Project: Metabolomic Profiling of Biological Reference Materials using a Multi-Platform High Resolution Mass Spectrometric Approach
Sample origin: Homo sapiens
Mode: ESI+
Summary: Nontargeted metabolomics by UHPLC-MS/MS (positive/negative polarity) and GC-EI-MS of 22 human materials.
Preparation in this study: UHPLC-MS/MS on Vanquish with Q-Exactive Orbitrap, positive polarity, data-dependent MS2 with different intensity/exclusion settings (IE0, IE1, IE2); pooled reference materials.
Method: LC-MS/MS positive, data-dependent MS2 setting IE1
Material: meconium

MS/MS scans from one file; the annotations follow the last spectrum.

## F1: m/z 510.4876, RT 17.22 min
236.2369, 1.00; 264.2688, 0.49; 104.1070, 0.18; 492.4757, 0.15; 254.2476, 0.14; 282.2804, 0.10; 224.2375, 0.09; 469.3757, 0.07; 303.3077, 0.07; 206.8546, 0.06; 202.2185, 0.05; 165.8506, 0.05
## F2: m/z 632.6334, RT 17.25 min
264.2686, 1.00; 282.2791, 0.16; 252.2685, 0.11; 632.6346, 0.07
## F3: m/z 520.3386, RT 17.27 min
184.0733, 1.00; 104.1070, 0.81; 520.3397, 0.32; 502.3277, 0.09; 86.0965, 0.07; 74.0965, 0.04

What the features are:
F1 (510.4876): Level 3: Cer 32:1;O2 | C32H63NO3 | [M+H]+.
Fragment ions: 224.2375: C15H30N+; 236.2369: C16H30N+; 254.2476: C16H32NO+; 264.2688: C18H34N+; 492.4757: C32H62NO2+
F2 (632.6334): ceramide; Cer 18:1;O2/24:0; C42H83NO3; [M+H-H2O]+.
Fragment ions: 252.2685: C17H34N+; 264.2686: C18H34N+; 282.2791: C18H36NO+; 632.6346: C42H82NO2+ (precursor)
F3 (520.3386): Fragments are those of a lysophosphatidylcholine. Mass fits LPC 18:2, C26H50NO7P, as [M+H]+.
Fragment ions: 74.0965: C4H12N+; 86.0965: C5H12N+; 104.1070: C5H14NO+; 184.0733: C5H15NO4P+; 502.3277: C26H49NO6P+; 520.3397: C26H51NO7P+ (precursor)
